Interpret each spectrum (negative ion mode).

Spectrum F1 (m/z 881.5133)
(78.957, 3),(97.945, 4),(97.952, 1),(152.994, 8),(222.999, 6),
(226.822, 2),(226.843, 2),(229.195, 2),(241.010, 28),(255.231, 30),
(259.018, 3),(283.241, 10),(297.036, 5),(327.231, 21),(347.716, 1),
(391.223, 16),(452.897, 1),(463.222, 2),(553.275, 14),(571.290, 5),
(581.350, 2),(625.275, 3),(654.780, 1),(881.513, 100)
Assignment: PI 16:0_22:6, C47H79O13P, [M-H]-; phosphatidylinositol by its class-specific fragments. RT 7.6 min. CE 25.
Peak formulas, by exact mass: 152.994 C3H6O5P-; 222.999 C6H8O7P-; 229.195 C17H25-; 241.010 C6H10O8P-; 255.231 C16H31O2-; 283.241 C21H31-; 297.036 C9H14O9P-; 327.231 C22H31O2-; 391.223 C19H36O6P-; 463.222 C25H36O6P-; 553.275 C25H46O11P-; 625.275 C31H46O11P-; 881.513 C47H78O13P- precursor

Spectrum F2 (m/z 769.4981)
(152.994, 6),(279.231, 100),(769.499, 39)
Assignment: Level 3: PG 18:2_18:2 | C42H75O10P | [M-H]-. RT 7.5 min. CE 25.
Peak formulas, by exact mass: 152.994 C3H6O5P-; 279.231 C18H31O2-; 769.499 C42H74O10P- precursor

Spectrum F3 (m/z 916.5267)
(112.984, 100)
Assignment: Composition C48H80NNaO12P-; not identified further. This ion alone may not settle the call. RT 7.6 min. CE 25.
Peak formulas, by exact mass: 112.984 C2H2NaO4-

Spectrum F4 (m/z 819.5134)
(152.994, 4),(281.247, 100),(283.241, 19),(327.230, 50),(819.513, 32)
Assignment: phosphatidylglycerol (or its isomer BMP); PG 18:1_22:6; C46H77O10P; [M-H]-. RT 7.3 min. CE 25.
Peak formulas, by exact mass: 281.247 C18H33O2-; 283.241 C21H31-; 327.230 C22H31O2-; 819.513 C46H76O10P- precursor

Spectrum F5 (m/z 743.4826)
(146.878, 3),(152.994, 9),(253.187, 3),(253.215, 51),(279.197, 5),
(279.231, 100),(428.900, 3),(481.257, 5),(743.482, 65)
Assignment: Lipid: PG 16:1_18:2 (C40H73O10P, [M-H]-). Double-bond positions are not determined. RT 7.3 min. CE 25.
Peak formulas, by exact mass: 152.994 C3H6O5P-; 253.215 C16H29O2-; 279.231 C18H31O2-; 743.482 C40H72O10P- precursor

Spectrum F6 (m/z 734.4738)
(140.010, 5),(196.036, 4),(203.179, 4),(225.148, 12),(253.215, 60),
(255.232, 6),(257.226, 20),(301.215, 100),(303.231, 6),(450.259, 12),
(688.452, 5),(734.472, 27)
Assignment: Level 3: PE 16:1_20:5 | C41H70NO8P | [M-H]-. RT 7.4 min. CE 25.
Peak formulas, by exact mass: 140.010 C2H7NO4P-; 225.148 C13H21O3-; 253.215 C16H29O2-; 257.226 C19H29-; 301.215 C20H29O2-; 303.231 C20H31O2-; 450.259 C21H41NO7P-; 734.472 C41H69NO8P- precursor

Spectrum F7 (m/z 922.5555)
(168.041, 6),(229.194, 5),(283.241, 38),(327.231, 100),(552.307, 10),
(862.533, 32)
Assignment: Fragments are those of a phosphatidylcholine. Mass fits PC 22:6_22:6, C52H80NO8P, as [M+HCOO]-. RT 7.3 min. CE 25.
Peak formulas, by exact mass: 168.041 C4H11NO4P-; 229.194 C17H25-; 283.241 C21H31-; 327.231 C22H31O2-; 862.533 C51H77NO8P-

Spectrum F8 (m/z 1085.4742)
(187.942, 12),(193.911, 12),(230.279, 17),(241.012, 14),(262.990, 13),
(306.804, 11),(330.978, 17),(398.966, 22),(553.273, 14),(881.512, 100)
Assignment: No confident match or formula. RT 7.6 min. CE 25.

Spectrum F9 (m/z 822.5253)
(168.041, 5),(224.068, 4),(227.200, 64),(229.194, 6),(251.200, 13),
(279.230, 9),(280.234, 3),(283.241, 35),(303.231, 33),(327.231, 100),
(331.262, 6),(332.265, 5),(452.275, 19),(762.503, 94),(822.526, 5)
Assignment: [M+HCOO]- of PC 14:0_22:6, C44H76NO8P (rule-based lipid annotation). RT 7.5 min. CE 25.
Peak formulas, by exact mass: 168.041 C4H11NO4P-; 224.068 C7H15NO5P-; 227.200 C14H27O2-; 229.194 C17H25-; 251.200 C16H27O2-; 279.230 C18H31O2-; 283.241 C21H31-; 303.231 C20H31O2-; 327.231 C22H31O2-; 331.262 C22H35O2-; 452.275 C21H43NO7P-; 762.503 C43H73NO8P-; 822.526 C45H77NO10P- precursor

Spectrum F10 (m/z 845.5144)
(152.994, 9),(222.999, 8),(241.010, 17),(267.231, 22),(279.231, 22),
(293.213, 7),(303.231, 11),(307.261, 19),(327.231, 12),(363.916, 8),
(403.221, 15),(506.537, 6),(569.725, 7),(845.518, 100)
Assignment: Fragments are those of a phosphatidylinositol. Mass fits PI 17:1_18:2, C44H79O13P, as [M-H]-. RT 7.6 min. CE 25.
Peak formulas, by exact mass: 152.994 C3H6O5P-; 222.999 C6H8O7P-; 241.010 C6H10O8P-; 267.231 C17H31O2-; 279.231 C18H31O2-; 303.231 C20H31O2-; 307.261 C20H35O2-; 327.231 C22H31O2-; 845.518 C44H78O13P- precursor

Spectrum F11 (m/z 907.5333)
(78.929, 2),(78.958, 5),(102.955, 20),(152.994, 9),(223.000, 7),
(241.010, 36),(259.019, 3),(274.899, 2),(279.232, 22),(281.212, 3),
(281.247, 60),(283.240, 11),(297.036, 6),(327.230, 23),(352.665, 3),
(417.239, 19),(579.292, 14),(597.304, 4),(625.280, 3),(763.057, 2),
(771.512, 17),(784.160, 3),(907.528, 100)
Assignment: Lipid PI 40:7 (C49H81O13P, [M-H]-); chains and positions are not fixed. RT 7.6 min. CE 25.
Peak formulas, by exact mass: 78.958 O3P-; 152.994 C3H6O5P-; 223.000 C6H8O7P-; 241.010 C6H10O8P-; 279.232 C18H31O2-; 281.247 C18H33O2-; 283.240 C21H31-; 297.036 C9H14O9P-; 327.230 C22H31O2-; 417.239 C21H38O6P-; 597.304 C34H45O9-; 771.512 C42H76O10P-; 907.528 C49H80O13P- precursor

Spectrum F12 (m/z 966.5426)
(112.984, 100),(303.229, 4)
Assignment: Composition C52H82NNaO12P-; not identified further. This ion alone may not settle the call. RT 7.6 min. CE 25.
Peak formulas, by exact mass: 112.984 C2H2NaO4-; 303.229 C18H32NaO2-

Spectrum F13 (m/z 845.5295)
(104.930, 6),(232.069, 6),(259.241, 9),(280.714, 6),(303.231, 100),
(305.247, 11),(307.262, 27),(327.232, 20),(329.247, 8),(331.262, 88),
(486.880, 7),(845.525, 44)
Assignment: Composition C48H78O10P-; not identified further. RT 7.3 min. CE 25.
Peak formulas, by exact mass: 259.241 C19H31-; 303.231 C20H31O2-; 305.247 C20H33O2-; 307.262 C20H35O2-; 329.247 C22H33O2-; 331.262 C22H35O2-; 845.525 C48H78O10P- precursor

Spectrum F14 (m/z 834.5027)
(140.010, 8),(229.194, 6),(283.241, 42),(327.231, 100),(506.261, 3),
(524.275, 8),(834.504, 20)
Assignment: PE 22:6_22:6, C49H74NO8P, [M-H]-; phosphatidylethanolamine by its class-specific fragments. RT 7.6 min. CE 25.
Peak formulas, by exact mass: 140.010 C2H7NO4P-; 229.194 C17H25-; 283.241 C21H31-; 327.231 C22H31O2-; 834.504 C49H73NO8P- precursor

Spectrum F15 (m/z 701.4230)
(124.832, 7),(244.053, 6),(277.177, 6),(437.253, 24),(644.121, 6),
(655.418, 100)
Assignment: Composition C40H61O10-; not identified further. RT 7.7 min. CE 25.
Peak formulas, by exact mass: 655.418 C39H59O8-

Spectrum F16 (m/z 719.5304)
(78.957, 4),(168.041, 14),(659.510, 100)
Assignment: [M+HCOO]- of SM 32:1;O2, C37H75N2O6P (rule-based lipid annotation). Sum composition; the individual chains are not resolved. RT 7.5 min. CE 25.
Peak formulas, by exact mass: 168.041 C4H11NO4P-; 659.510 C36H72N2O6P-

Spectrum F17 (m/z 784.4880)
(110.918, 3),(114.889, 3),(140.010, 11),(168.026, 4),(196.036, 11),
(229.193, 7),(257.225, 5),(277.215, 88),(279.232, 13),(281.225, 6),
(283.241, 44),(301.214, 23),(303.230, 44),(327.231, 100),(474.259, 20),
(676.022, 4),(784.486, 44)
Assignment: [M-H]- of PE 18:3_22:6, C45H72NO8P (rule-based lipid annotation). RT 7.5 min. CE 25.
Peak formulas, by exact mass: 140.010 C2H7NO4P-; 196.036 C5H11NO5P-; 257.225 C19H29-; 277.215 C18H29O2-; 279.232 C18H31O2-; 281.225 C21H29-; 283.241 C21H31-; 301.214 C20H29O2-; 303.230 C20H31O2-; 327.231 C22H31O2-; 474.259 C23H41NO7P-; 784.486 C45H71NO8P- precursor

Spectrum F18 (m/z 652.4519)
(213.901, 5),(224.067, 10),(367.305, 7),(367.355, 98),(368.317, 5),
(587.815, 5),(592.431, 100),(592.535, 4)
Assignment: Level 3: LPC 24:0 | C32H66NO7P | [M+HCOO]-. RT 7.3 min. CE 25.
Peak formulas, by exact mass: 224.067 C7H15NO5P-; 367.355 C24H47O2-; 592.431 C31H63NO7P-

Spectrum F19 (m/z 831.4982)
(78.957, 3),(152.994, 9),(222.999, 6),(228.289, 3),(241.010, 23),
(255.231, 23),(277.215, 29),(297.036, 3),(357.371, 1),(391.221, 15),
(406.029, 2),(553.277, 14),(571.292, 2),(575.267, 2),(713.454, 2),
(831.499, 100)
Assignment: Head-group and chain ions give phosphatidylinositol: PI 16:0_18:3, C43H77O13P, [M-H]-. RT 7.4 min. CE 25.
Peak formulas, by exact mass: 152.994 C3H6O5P-; 222.999 C6H8O7P-; 241.010 C6H10O8P-; 255.231 C16H31O2-; 277.215 C18H29O2-; 297.036 C9H14O9P-; 357.371 C23H49O2-; 391.221 C19H36O6P-; 713.454 C35H70O12P-; 831.499 C43H76O13P- precursor

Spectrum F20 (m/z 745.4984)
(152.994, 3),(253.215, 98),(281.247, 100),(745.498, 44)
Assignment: [M-H]- of PG 16:1_18:1, C40H75O10P (rule-based lipid annotation). RT 7.4 min. CE 25.
Peak formulas, by exact mass: 253.215 C16H29O2-; 281.247 C18H33O2-; 745.498 C40H74O10P- precursor

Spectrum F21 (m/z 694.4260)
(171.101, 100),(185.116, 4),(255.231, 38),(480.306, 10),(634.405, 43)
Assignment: Lipid PC 25:1;O (C33H64NO9P, [M+HCOO]-); chains and positions are not fixed. RT 7.6 min. CE 25.
Peak formulas, by exact mass: 171.101 C9H15O3-; 255.231 C16H31O2-; 480.306 C23H47NO7P-; 634.405 C32H61NO9P-

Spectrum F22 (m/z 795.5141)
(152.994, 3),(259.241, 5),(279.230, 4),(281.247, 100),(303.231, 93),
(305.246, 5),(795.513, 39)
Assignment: [M-H]- of PG 18:1_20:4, C44H77O10P (rule-based lipid annotation). Chain lengths come from the fragments; sn-positions and double-bond positions are open. RT 7.5 min. CE 25.
Peak formulas, by exact mass: 259.241 C19H31-; 281.247 C18H33O2-; 303.231 C20H31O2-; 305.246 C20H33O2-; 795.513 C44H76O10P- precursor

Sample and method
Acquired on: Thermo Q Exactive Plus Orbitrap
Study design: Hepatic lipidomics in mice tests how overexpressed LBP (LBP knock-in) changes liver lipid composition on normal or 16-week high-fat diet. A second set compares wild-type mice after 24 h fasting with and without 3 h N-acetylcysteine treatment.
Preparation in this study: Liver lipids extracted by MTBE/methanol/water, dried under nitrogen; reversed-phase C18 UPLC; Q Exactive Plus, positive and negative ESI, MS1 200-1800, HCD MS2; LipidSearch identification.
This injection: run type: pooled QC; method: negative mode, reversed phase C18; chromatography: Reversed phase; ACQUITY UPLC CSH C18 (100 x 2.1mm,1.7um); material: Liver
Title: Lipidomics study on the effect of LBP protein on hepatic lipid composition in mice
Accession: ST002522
